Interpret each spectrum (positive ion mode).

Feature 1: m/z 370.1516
- m=70.0662 i=40
- m=89.0606 i=43 [C4H9O2+]
- m=93.0709 i=42 [C7H9+]
- m=95.0500 i=44 [C6H7O+]
- m=99.0450 i=39 [C5H7O2+]
- m=105.0708 i=47 [C8H9+]
- m=109.0657 i=41 [C7H9O+]
- m=123.0813 i=33
- m=133.1021 i=34
- m=137.0602 i=42 [C8H9O2+]
- m=149.0964 i=33 [C10H13O+]
- m=159.0811 i=37 [C11H11O+]
- m=161.0969 i=39 [C11H13O+]
- m=163.0763 i=38 [C10H11O2+]
- m=173.0969 i=35 [C12H13O+]
- m=175.0761 i=37 [C11H11O2+]
- m=187.0762 i=34 [C12H11O2+]
- m=189.0917 i=42 [C12H13O2+]
- m=201.0921 i=40 [C13H13O2+]
- m=219.1030 i=37 [C13H15O3+]
- m=227.1079 i=33 [C15H15O2+]
- m=231.1033 i=39 [C14H15O3+]
- m=259.0977 i=41 [C15H15O4+]
- m=289.1096 i=39 [C16H17O5+]
- m=292.0839 i=37 [C14H14NO6+]
- m=292.1203 i=46 [C15H18NO5+]
- m=306.1019 i=38
- m=320.1151 i=35 [C16H18NO6+]
- m=334.0938 i=34
- m=334.1320 i=41 [C17H20NO6+]
- m=335.1153 i=34 [C17H19O7+]
- m=338.1246 i=39 [C16H20NO7+]
- m=351.1543 i=39
- m=352.1035 i=60
- m=352.1402 i=100 [C17H22NO7+]
- m=370.1515 i=70 [C17H24NO8+ (precursor)]
Result: Ion formula C17H24NO8+; adduct and structure open. Estimated probability 0.99. Retention 242 s.

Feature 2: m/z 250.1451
- m=55.0554 i=4 [C4H7+]
- m=59.0503 i=10 [C3H7O+]
- m=91.0552 i=6 [C7H7+]
- m=95.0502 i=4 [C6H7O+]
- m=101.0606 i=15 [C5H9O2+]
- m=105.0708 i=4 [C8H9+]
- m=116.0715 i=6 [C5H10NO2+]
- m=119.0864 i=4 [C9H11+]
- m=120.0816 i=6 [C8H10N+]
- m=133.1013 i=5
- m=135.0814 i=4
- m=137.0461 i=5
- m=150.0920 i=29 [C9H12NO+]
- m=159.0812 i=5 [C11H11O+]
- m=161.0965 i=5 [C11H13O+]
- m=163.0761 i=5 [C10H11O2+]
- m=176.1073 i=4 [C11H14NO+]
- m=177.1038 i=10
- m=180.1026 i=6 [C10H14NO2+]
- m=190.0858 i=4
- m=190.1226 i=4
- m=191.0692 i=5
- m=194.0505 i=14
- m=204.1019 i=8
- m=204.1389 i=5 [C13H18NO+]
- m=205.0851 i=7
- m=206.1185 i=7 [C12H16NO2+]
- m=219.1138 i=14
- m=222.1124 i=4
- m=231.1505 i=13
- m=232.0977 i=13
- m=232.1337 i=11 [C14H18NO2+]
- m=233.1290 i=5
- m=233.1662 i=15
- m=234.1143 i=5 [C13H16NO3+]
- m=250.1442 i=100 [C14H20NO3+ (precursor)]
Result: Ion formula C14H20NO3+; adduct and structure open. Estimated probability 1.00. Retention 250 s.

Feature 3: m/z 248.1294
- m=91.0550 i=4 [C7H7+]
- m=93.0708 i=3 [C7H9+]
- m=96.0818 i=3 [C6H10N+]
- m=100.0766 i=3 [C5H10NO+]
- m=105.0707 i=3 [C8H9+]
- m=107.0863 i=4 [C8H11+]
- m=109.0656 i=3 [C7H9O+]
- m=119.0861 i=4 [C9H11+]
- m=130.0658 i=3 [C9H8N+]
- m=131.0861 i=5 [C10H11+]
- m=145.1018 i=3 [C11H13+]
- m=146.0963 i=4
- m=147.0807 i=4 [C10H11O+]
- m=147.1175 i=3 [C11H15+]
- m=157.1020 i=4 [C12H13+]
- m=159.1173 i=4 [C12H15+]
- m=161.0969 i=4 [C11H13O+]
- m=174.0924 i=3 [C11H12NO+]
- m=175.0758 i=3 [C11H11O2+]
- m=175.1108 i=4
- m=176.1077 i=3 [C11H14NO+]
- m=188.1074 i=4 [C12H14NO+]
- m=189.0895 i=4
- m=202.0882 i=3 [C12H12NO2+]
- m=202.1238 i=11 [C13H16NO+]
- m=203.1079 i=5 [C13H15O2+]
- m=203.1561 i=4
- m=204.1026 i=4 [C12H14NO2+]
- m=229.1352 i=15
- m=230.0812 i=4
- m=230.1184 i=27 [C14H16NO2+]
- m=230.1373 i=4
- m=230.1553 i=5
- m=231.1170 i=9
- m=231.1512 i=13
- m=248.1295 i=100 [C14H18NO3+ (precursor)]
Result: Ion formula C14H18NO3+; adduct and structure open. Possibly formed in the source. Estimated probability 0.99. Retention 240 s.

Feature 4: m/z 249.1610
- m=59.0503 i=5 [C3H7O+]
- m=83.0502 i=2 [C5H7O+]
- m=91.0551 i=3 [C7H7+]
- m=101.0607 i=14 [C5H9O2+]
- m=105.0707 i=2 [C8H9+]
- m=116.0716 i=3 [C5H10NO2+]
- m=119.0863 i=2 [C9H11+]
- m=131.0864 i=2 [C10H11+]
- m=133.1018 i=3
- m=143.0866 i=2 [C11H11+]
- m=147.0813 i=3 [C10H11O+]
- m=148.0760 i=3 [C9H10NO+]
- m=149.1084 i=4 [C9H13N2+]
- m=150.0921 i=10 [C9H12NO+]
- m=157.1012 i=2 [C12H13+]
- m=159.0815 i=2 [C11H11O+]
- m=159.1177 i=2 [C12H15+]
- m=161.0969 i=4 [C11H13O+]
- m=162.0919 i=2 [C10H12NO+]
- m=175.0754 i=3
- m=175.1118 i=2
- m=176.1075 i=3 [C11H14NO+]
- m=189.0898 i=3
- m=190.0864 i=3 [C11H12NO2+]
- m=194.0506 i=5
- m=202.1235 i=2 [C13H16NO+]
- m=203.1054 i=4
- m=203.1568 i=2
- m=204.1026 i=6 [C12H14NO2+]
- m=204.1391 i=3 [C13H18NO+]
- m=230.1180 i=4
- m=231.1149 i=6
- m=231.1505 i=18 [C14H19N2O+]
- m=232.0978 i=7
- m=232.1338 i=5 [C14H18NO2+]
- m=249.1619 i=100 [C14H21N2O2+ (precursor)]
Result: Ion formula C14H21N2O2+; adduct and structure open. Estimated probability 0.98. Retention 249 s.

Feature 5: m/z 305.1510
- m=86.0974 i=4 [C5H12N+]
- m=93.0708 i=4 [C7H9+]
- m=95.0501 i=4 [C6H7O+]
- m=109.0658 i=4 [C7H9O+]
- m=110.0611 i=3 [C6H8NO+]
- m=119.0864 i=4 [C9H11+]
- m=123.0811 i=4
- m=130.0507 i=4 [C5H8NO3+]
- m=143.0862 i=4 [C11H11+]
- m=145.1014 i=5 [C11H13+]
- m=157.1013 i=5 [C12H13+]
- m=159.0814 i=4 [C11H11O+]
- m=171.0811 i=4 [C12H11O+]
- m=171.1175 i=4 [C13H15+]
- m=173.0964 i=5 [C12H13O+]
- m=185.0963 i=5 [C13H13O+]
- m=188.1082 i=4 [C12H14NO+]
- m=213.0900 i=5
- m=215.1080 i=4 [C14H15O2+]
- m=228.1047 i=3
- m=245.1317 i=9
- m=259.1055 i=6
- m=259.1434 i=6
- m=260.0923 i=6 [C14H14NO4+]
- m=260.1274 i=5
- m=262.1851 i=5
- m=262.2163 i=7
- m=273.1248 i=10 [C15H17N2O3+]
- m=274.1102 i=5 [C15H16NO4+]
- m=274.1452 i=10
- m=287.1020 i=6
- m=287.1398 i=26 [C16H19N2O3+]
- m=288.1257 i=9 [C16H18NO4+]
- m=288.1615 i=5
- m=288.1972 i=4
- m=305.1513 i=100 [C16H21N2O4+ (precursor)]
Result: Ion formula C16H21N2O4+; adduct and structure open. Estimated probability 0.91. Retention 246 s.

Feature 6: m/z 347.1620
- m=74.0612 i=3
- m=83.0504 i=3
- m=86.0975 i=7 [C5H12N+]
- m=93.0708 i=3
- m=95.0501 i=4
- m=99.0452 i=3
- m=102.0560 i=5 [C4H8NO2+]
- m=111.0451 i=4
- m=125.0605 i=3
- m=143.0859 i=3
- m=147.0813 i=3
- m=157.1021 i=3
- m=169.1026 i=4
- m=173.0965 i=3
- m=185.0979 i=3
- m=187.1455 i=4
- m=197.0975 i=3
- m=227.1087 i=3
- m=241.0999 i=15 [C14H13N2O2+]
- m=242.1056 i=5
- m=255.1101 i=5
- m=283.1076 i=6
- m=283.1366 i=3
- m=287.1002 i=3
- m=287.1398 i=8 [C16H19N2O3+]
- m=301.1121 i=5
- m=301.1490 i=3
- m=302.1062 i=3
- m=302.1445 i=4
- m=315.1352 i=100 [C17H19N2O4+]
- m=316.1388 i=13
- m=329.1106 i=6
- m=329.1487 i=8
- m=330.1002 i=4
- m=330.1378 i=7
- m=347.1622 i=84 [C18H23N2O5+ (precursor)]
Result: Ion formula C18H23N2O5+; adduct and structure open. Estimated probability 0.99. Retention 241 s.

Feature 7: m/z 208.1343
- m=79.0552 i=2 [C6H7+]
- m=91.0551 i=2 [C7H7+]
- m=93.0709 i=2 [C7H9+]
- m=105.0707 i=3 [C8H9+]
- m=107.0864 i=3 [C8H11+]
- m=109.0655 i=2 [C7H9O+]
- m=119.0862 i=3 [C9H11+]
- m=121.0655 i=3 [C8H9O+]
- m=121.1018 i=2
- m=123.0812 i=2
- m=133.1021 i=2
- m=135.0811 i=4
- m=137.0967 i=2 [C9H13O+]
- m=145.1017 i=2 [C11H13+]
- m=147.0809 i=2 [C10H11O+]
- m=148.0757 i=3 [C9H10NO+]
- m=149.0607 i=3 [C9H9O2+]
- m=149.0966 i=5 [C10H13O+]
- m=151.0636 i=3 [C8H9NO2+•]
- m=162.0915 i=4 [C10H12NO+]
- m=162.1279 i=2 [C11H16N+]
- m=163.0757 i=5 [C10H11O2+]
- m=163.1124 i=2 [C11H15O+]
- m=164.0708 i=3 [C9H10NO2+]
- m=164.1075 i=2 [C10H14NO+]
- m=167.0706 i=2
- m=176.0711 i=3
- m=176.1076 i=6 [C11H14NO+]
- m=180.0657 i=2
- m=180.1020 i=2 [C10H14NO2+]
- m=181.0725 i=3
- m=190.0863 i=4
- m=190.1232 i=11 [C12H16NO+]
- m=191.0835 i=4
- m=192.1387 i=2
- m=208.1347 i=100 [C12H18NO2+ (precursor)]
Result: Ion formula C12H18NO2+; adduct and structure open. Estimated probability 0.98. Retention 244 s.

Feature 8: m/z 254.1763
- m=59.0504 i=3 [C3H7O+]
- m=69.0709 i=5 [C5H9+]
- m=70.0662 i=3 [C4H8N+]
- m=79.0552 i=3 [C6H7+]
- m=81.0710 i=3 [C6H9+]
- m=84.0818 i=4 [C5H10N+]
- m=93.0710 i=3 [C7H9+]
- m=95.0866 i=3 [C7H11+]
- m=96.0818 i=3 [C6H10N+]
- m=105.0705 i=3 [C8H9+]
- m=107.0864 i=4 [C8H11+]
- m=109.0657 i=3 [C7H9O+]
- m=111.0814 i=4 [C7H11O+]
- m=117.0556 i=6 [C5H9O3+]
- m=121.0657 i=3 [C8H9O+]
- m=123.0813 i=3
- m=124.0765 i=4 [C7H10NO+]
- m=135.0812 i=3
- m=136.0763 i=3 [C8H10NO+]
- m=138.0918 i=3 [C8H12NO+]
- m=139.0870 i=3
- m=143.0708 i=3 [C7H11O3+]
- m=153.1027 i=5
- m=166.0870 i=4 [C9H12NO2+]
- m=180.1021 i=4 [C10H14NO2+]
- m=190.0863 i=3
- m=191.0709 i=3
- m=194.0815 i=3
- m=194.1182 i=3 [C11H16NO2+]
- m=208.0976 i=6
- m=218.1548 i=11 [C14H20NO+]
- m=236.0927 i=7
- m=236.1292 i=6
- m=236.1652 i=15 [C14H22NO2+]
- m=237.1620 i=4
- m=254.1759 i=100 [C14H24NO3+ (precursor)]
Result: Ion formula C14H24NO3+; adduct and structure open. Estimated probability 0.94. Retention 228 s.

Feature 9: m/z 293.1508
- m=105.0707 i=3 [C8H9+]
- m=119.0866 i=3 [C9H11+]
- m=120.0815 i=3 [C8H10N+]
- m=122.0607 i=6 [C7H8NO+]
- m=124.0764 i=18 [C7H10NO+]
- m=131.0862 i=3 [C10H11+]
- m=138.0919 i=4 [C8H12NO+]
- m=138.1284 i=3 [C9H16N+]
- m=159.0813 i=3 [C11H11O+]
- m=159.1178 i=3 [C12H15+]
- m=173.0966 i=3 [C12H13O+]
- m=174.0927 i=3 [C11H12NO+]
- m=176.0717 i=3 [C10H10NO2+]
- m=176.1081 i=3 [C11H14NO+]
- m=187.0875 i=3 [C11H11N2O+]
- m=202.1241 i=4 [C13H16NO+]
- m=204.1032 i=4 [C12H14NO2+]
- m=204.1392 i=5 [C13H18NO+]
- m=216.1024 i=7 [C13H14NO2+]
- m=230.1181 i=5 [C14H16NO2+]
- m=232.0986 i=3 [C13H14NO3+]
- m=232.1347 i=3 [C14H18NO2+]
- m=234.1135 i=3 [C13H16NO3+]
- m=240.1270 i=3 [C15H16N2O+•]
- m=244.0978 i=3 [C14H14NO3+]
- m=247.0990 i=3 [C14H15O4+]
- m=247.1457 i=5 [C14H19N2O2+]
- m=248.0925 i=4 [C13H14NO4+]
- m=248.1287 i=14 [C14H18NO3+]
- m=261.1241 i=25 [C14H17N2O3+]
- m=262.1064 i=7
- m=275.1028 i=5
- m=275.1398 i=11 [C15H19N2O3+]
- m=276.0885 i=6
- m=276.1247 i=11 [C15H18NO4+]
- m=293.1513 i=100 [C15H21N2O4+ (precursor)]
Result: Ion formula C15H21N2O4+; adduct and structure open. Estimated probability 0.99. Retention 244 s.

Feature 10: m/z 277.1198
- m=84.0455 i=15 [C4H6NO+]
- m=85.0490 i=5
- m=86.0975 i=46 [C5H12N+]
- m=87.1006 i=21
- m=91.0554 i=5 [C7H7+]
- m=97.0661 i=5 [C6H9O+]
- m=100.0768 i=7 [C5H10NO+]
- m=105.0711 i=5 [C8H9+]
- m=119.0869 i=6 [C9H11+]
- m=124.0765 i=7 [C7H10NO+]
- m=130.0508 i=4 [C5H8NO3+]
- m=131.0869 i=5 [C10H11+]
- m=133.1023 i=6
- m=145.1021 i=5 [C11H13+]
- m=146.1182 i=21
- m=147.0812 i=4 [C10H11O+]
- m=147.1220 i=20
- m=149.0974 i=5 [C10H13O+]
- m=159.1183 i=4 [C12H15+]
- m=161.0975 i=6 [C11H13O+]
- m=175.1132 i=5 [C12H15O+]
- m=189.0920 i=6 [C12H13O2+]
- m=203.1083 i=5 [C13H15O2+]
- m=218.0834 i=5 [C12H12NO3+]
- m=218.1194 i=6 [C13H16NO2+]
- m=231.1155 i=43
- m=232.0970 i=9
- m=232.1356 i=6
- m=233.1305 i=6 [C13H17N2O2+]
- m=245.1293 i=16
- m=246.1146 i=6
- m=259.1095 i=27 [C14H15N2O3+]
- m=259.1430 i=15
- m=260.0940 i=7 [C14H14NO4+]
- m=260.1305 i=12
- m=277.1206 i=100 [C14H17N2O4+ (precursor)]
Result: Ion formula C14H17N2O4+; adduct and structure open. Estimated probability 0.93. Retention 238 s.

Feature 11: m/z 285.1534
- m=61.0118 i=16 [C2H5S+]
- m=67.0554 i=2 [C5H7+]
- m=69.0346 i=2 [C4H5O+]
- m=70.0661 i=2
- m=71.0502 i=1 [C4H7O+]
- m=79.0553 i=2 [C6H7+]
- m=81.0709 i=2 [C6H9+]
- m=83.0502 i=2 [C5H7O+]
- m=85.0658 i=2 [C5H9O+]
- m=91.0552 i=6 [C7H7+]
- m=93.0709 i=5 [C7H9+]
- m=95.0500 i=1 [C6H7O+]
- m=95.0865 i=2 [C7H11+]
- m=97.0658 i=4 [C6H9O+]
- m=105.0708 i=3 [C8H9+]
- m=107.0864 i=3 [C8H11+]
- m=109.1018 i=1 [C8H13+]
- m=111.0813 i=3 [C7H11O+]
- m=113.0606 i=2 [C6H9O2+]
- m=117.0709 i=2 [C9H9+]
- m=119.0864 i=16 [C9H11+]
- m=121.1018 i=1
- m=131.0862 i=2 [C10H11+]
- m=133.1016 i=2
- m=135.0809 i=2
- m=135.1170 i=2 [C10H15+]
- m=137.0968 i=2 [C9H13O+]
- m=149.0965 i=3 [C10H13O+]
- m=152.0658 i=3 [C9H12S+•]
- m=159.1176 i=4 [C12H15+]
- m=177.1283 i=3 [C12H17O+]
- m=179.0710 i=1 [C10H11O3+]
- m=180.1026 i=2
- m=195.1386 i=5 [C12H19O2+]
- m=225.1315 i=12 [C13H21OS+]
- m=285.1531 i=100 [C15H25O3S+ (precursor)]
Result: Tentative composition C15H25O3S+. Estimated probability 0.88. Retention 245 s.

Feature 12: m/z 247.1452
- m=67.0554 i=5 [C5H7+]
- m=69.0710 i=11 [C5H9+]
- m=79.0554 i=3 [C6H7+]
- m=81.0710 i=3 [C6H9+]
- m=91.0552 i=2 [C7H7+]
- m=93.0707 i=3 [C7H9+]
- m=97.0658 i=4 [C6H9O+]
- m=100.0767 i=4 [C5H10NO+]
- m=105.0710 i=2 [C8H9+]
- m=107.0864 i=8 [C8H11+]
- m=109.1023 i=3 [C8H13+]
- m=111.0813 i=11 [C7H11O+]
- m=129.0917 i=3 [C7H13O2+]
- m=131.0863 i=3 [C10H11+]
- m=132.0299 i=2
- m=143.0709 i=14
- m=145.1016 i=3 [C11H13+]
- m=153.0916 i=7 [C9H13O2+]
- m=157.1021 i=2 [C12H13+]
- m=159.0809 i=3 [C11H11O+]
- m=173.0959 i=3
- m=174.0918 i=3 [C11H12NO+]
- m=185.1185 i=4
- m=187.0763 i=2 [C12H11O2+]
- m=190.1231 i=3 [C12H16NO+]
- m=201.0896 i=3
- m=201.1411 i=9
- m=202.0869 i=3 [C12H12NO2+]
- m=202.1234 i=4 [C13H16NO+]
- m=206.0571 i=4
- m=229.1348 i=40 [C14H17N2O+]
- m=230.0800 i=3
- m=230.1179 i=5 [C14H16NO2+]
- m=230.1380 i=3
- m=230.1585 i=3
- m=247.1450 i=100 [C14H19N2O2+ (precursor)]
Result: Ion formula C14H19N2O2+; adduct and structure open. Estimated probability 0.98. Retention 228 s.

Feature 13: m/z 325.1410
- m=69.0347 i=16 [C4H5O+]
- m=105.0708 i=13 [C8H9+]
- m=109.0658 i=14 [C7H9O+]
- m=124.0763 i=22 [C7H10NO+]
- m=136.0767 i=15 [C8H10NO+]
- m=138.0919 i=13 [C8H12NO+]
- m=142.0979 i=13
- m=147.0810 i=14 [C10H11O+]
- m=164.0705 i=14
- m=181.0984 i=13 [C9H13N2O2+]
- m=189.0920 i=14 [C12H13O2+]
- m=191.0839 i=21
- m=191.1064 i=15
- m=202.0860 i=15
- m=204.1029 i=16 [C12H14NO2+]
- m=208.1203 i=15
- m=210.1615 i=14
- m=220.0977 i=20 [C12H14NO3+]
- m=234.1126 i=21
- m=246.1128 i=16 [C14H16NO3+]
- m=247.1089 i=16 [C13H15N2O3+]
- m=248.0921 i=18 [C13H14NO4+]
- m=251.1401 i=41 [C13H19N2O3+]
- m=262.1088 i=32 [C14H16NO4+]
- m=266.1647 i=26
- m=275.1041 i=44 [C14H15N2O4+]
- m=279.1344 i=18 [C14H19N2O4+]
- m=280.1194 i=32 [C14H18NO5+]
- m=290.1048 i=21 [C15H16NO5+]
- m=293.1149 i=35 [C14H17N2O5+]
- m=307.1305 i=61 [C15H19N2O5+]
- m=307.1702 i=21
- m=308.1148 i=47 [C15H18NO6+]
- m=308.1504 i=16
- m=310.1536 i=23
- m=325.1407 i=100 [C15H21N2O6+ (precursor)]
Result: Ion formula C15H21N2O6+; adduct and structure open. Estimated probability 0.97. Retention 236 s.
Ranked candidates for C15H20N2O6 [M+H]+: CC12C(=O)N(C(CCC(N)=O)C(=O)O)C(=O)C1(C)C1CCC2O1 19% | not listed 81%

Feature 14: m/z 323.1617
- m=109.0658 i=8 [C7H9O+]
- m=124.0761 i=14 [C7H10NO+]
- m=124.1128 i=13 [C8H14N+]
- m=133.1020 i=8
- m=138.0916 i=11 [C8H12NO+]
- m=145.1020 i=8 [C11H13+]
- m=153.0415 i=12
- m=161.0966 i=8 [C11H13O+]
- m=173.0969 i=13 [C12H13O+]
- m=187.1128 i=10 [C13H15O+]
- m=189.0910 i=10
- m=190.0875 i=9 [C11H12NO2+]
- m=209.1652 i=16 [C12H21N2O+]
- m=216.1021 i=12 [C13H14NO2+]
- m=231.1036 i=8 [C14H15O3+]
- m=232.0981 i=10 [C13H14NO3+]
- m=234.1134 i=10 [C13H16NO3+]
- m=245.1324 i=10
- m=246.1128 i=14 [C14H16NO3+]
- m=259.1025 i=8
- m=260.0941 i=9 [C14H14NO4+]
- m=264.0884 i=8 [C13H14NO5+]
- m=273.1243 i=19 [C15H17N2O3+]
- m=274.1098 i=13 [C15H16NO4+]
- m=277.1129 i=17
- m=278.1047 i=12 [C14H16NO5+]
- m=278.1388 i=13
- m=291.1001 i=10
- m=291.1355 i=25 [C15H19N2O4+]
- m=292.1201 i=9 [C15H18NO5+]
- m=304.1204 i=9
- m=305.1127 i=23
- m=305.1506 i=31 [C16H21N2O4+]
- m=306.0986 i=22
- m=306.1352 i=27 [C16H20NO5+]
- m=323.1620 i=100 [C16H23N2O5+ (precursor)]
Result: Ion formula C16H23N2O5+; adduct and structure open. Estimated probability 1.00. Retention 244 s.

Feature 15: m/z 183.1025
- m=55.0554 i=7 [C4H7+]
- m=67.0553 i=8 [C5H7+]
- m=71.0502 i=17 [C4H7O+]
- m=79.0553 i=7 [C6H7+]
- m=81.0709 i=22 [C6H9+]
- m=83.0502 i=9 [C5H7O+]
- m=93.0708 i=30 [C7H9+]
- m=95.0501 i=13 [C6H7O+]
- m=95.0865 i=41 [C7H11+]
- m=97.0657 i=33 [C6H9O+]
- m=99.0450 i=100 [C5H7O2+]
- m=101.0606 i=6 [C5H9O2+]
- m=109.0656 i=14 [C7H9O+]
- m=109.1020 i=19 [C8H13+]
- m=110.0610 i=10
- m=113.9645 i=14
- m=119.0862 i=20 [C9H11+]
- m=123.0451 i=8 [C7H7O2+]
- m=123.0812 i=79
- m=124.0764 i=26
- m=125.0604 i=98 [C7H9O2+]
- m=127.0760 i=19 [C7H11O2+]
- m=131.9749 i=12
- m=136.0762 i=9
- m=137.0605 i=10 [C8H9O2+]
- m=137.0967 i=49 [C9H13O+]
- m=138.0918 i=7
- m=141.0916 i=14 [C8H13O2+]
- m=142.0868 i=18
- m=147.0810 i=20 [C10H11O+]
- m=154.0867 i=7
- m=155.1071 i=29 [C9H15O2+]
- m=164.1073 i=6
- m=165.0916 i=61 [C10H13O2+]
- m=168.0606 i=6
- m=183.1024 i=64 [C10H15O3+ (precursor)]
Result: Ion formula C10H15O3+; adduct and structure open. Estimated probability 1.00. Retention 242 s.

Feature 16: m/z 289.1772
- m=56.0505 i=1
- m=69.0711 i=2
- m=84.0455 i=39 [C4H6NO+]
- m=86.0612 i=1
- m=86.0975 i=100 [C5H12N+]
- m=87.1009 i=3
- m=116.0715 i=4 [C5H10NO2+]
- m=144.0663 i=15 [C6H10NO3+]
- m=146.1183 i=68 [C7H16NO2+]
- m=147.1217 i=4
- m=152.1076 i=1
- m=156.0664 i=2
- m=183.1028 i=2
- m=184.1339 i=3
- m=212.1290 i=9 [C11H18NO3+]
- m=244.0979 i=1
- m=257.1291 i=3
- m=272.0940 i=1
- m=272.1501 i=10 [C13H22NO5+]
- m=289.1778 i=6 [C13H25N2O5+ (precursor)]
Result: Ion C13H25N2O5+, likely [M+H]+ of C13H24N2O5; structure open. Estimated probability 1.00. Retention 252 s.
Ranked candidates for C13H24N2O5 [M+H]+: COC(=O)C(N)CCC(=O)NC(CC(C)C)C(=O)OC (in silico) 13% | not listed 87%

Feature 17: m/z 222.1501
- m=91.0551 i=2 [C7H7+]
- m=93.0709 i=3 [C7H9+]
- m=105.0708 i=3 [C8H9+]
- m=106.0660 i=2 [C7H8N+]
- m=107.0865 i=5 [C8H11+]
- m=108.0816 i=3 [C7H10N+]
- m=109.0656 i=2 [C7H9O+]
- m=119.0864 i=5 [C9H11+]
- m=121.0657 i=3 [C8H9O+]
- m=121.1019 i=2
- m=122.0972 i=2 [C8H12N+]
- m=123.0811 i=2
- m=131.0863 i=2 [C10H11+]
- m=133.0656 i=2 [C9H9O+]
- m=133.1020 i=3
- m=135.0811 i=4
- m=149.0602 i=2 [C9H9O2+]
- m=149.0971 i=4 [C10H13O+]
- m=150.0921 i=7 [C9H12NO+]
- m=159.0813 i=2 [C11H11O+]
- m=161.0967 i=3 [C11H13O+]
- m=162.0914 i=3 [C10H12NO+]
- m=163.0759 i=4 [C10H11O2+]
- m=163.1125 i=3 [C11H15O+]
- m=176.0706 i=3
- m=176.1073 i=4 [C11H14NO+]
- m=176.1440 i=4 [C12H18N+]
- m=177.0914 i=5 [C11H13O2+]
- m=178.0871 i=3 [C10H12NO2+]
- m=190.0869 i=6
- m=192.1392 i=2 [C12H18NO+]
- m=204.0662 i=2
- m=204.1032 i=5
- m=204.1392 i=18 [C13H18NO+]
- m=205.0991 i=3
- m=222.1497 i=100 [C13H20NO2+ (precursor)]
Result: Ion formula C13H20NO2+; adduct and structure open. Estimated probability 0.98. Retention 252 s.

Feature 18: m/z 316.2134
- m=58.0666 i=2
- m=62.0612 i=6 [C2H8NO+]
- m=67.0556 i=2
- m=70.0664 i=2
- m=72.0823 i=2
- m=81.0710 i=8 [C6H9+]
- m=83.0504 i=2
- m=84.0818 i=5 [C5H10N+]
- m=86.0975 i=21 [C5H12N+]
- m=91.0557 i=2
- m=93.0711 i=2
- m=95.0869 i=2
- m=99.0452 i=1
- m=102.0923 i=100 [C5H12NO+]
- m=103.0958 i=3
- m=109.0660 i=1
- m=109.1024 i=1
- m=113.0611 i=1
- m=115.0398 i=6 [C5H7O3+]
- m=121.1024 i=1
- m=123.1176 i=23 [C9H15+]
- m=124.1214 i=1
- m=125.0602 i=1
- m=127.0764 i=1
- m=128.1076 i=4
- m=133.0505 i=1
- m=149.0967 i=1
- m=157.1341 i=6
- m=185.1308 i=2
- m=199.1821 i=2
- m=266.2121 i=1
- m=271.1360 i=1
- m=298.1279 i=2
- m=299.1038 i=12
- m=299.1392 i=2
- m=316.2159 i=34 [C16H30NO5+ (precursor)]
Result: Ion C16H30NO5+, likely [M+H]+ of C16H29NO5; structure open. Estimated probability 0.94. Retention 236 s.
Ranked candidates for C16H29NO5 [M+H]+: COC(=O)CCC(=O)OCCN1C(C)(C)CC(O)CC1(C)C 10% | CC1(C)CC(OC(=O)CCCC(=O)O)CC(C)(C)N1CCO (in silico) 4% | COC(=O)CCC(=O)OC1CC(C)(C)N(CCO)C(C)(C)C1 (in silico) 4% | not listed 82%

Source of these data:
Listed for the study as a whole: Synechococcus, environmental samples
Acquired on: Q Exactive
Method: Pos mode, MS2
Project: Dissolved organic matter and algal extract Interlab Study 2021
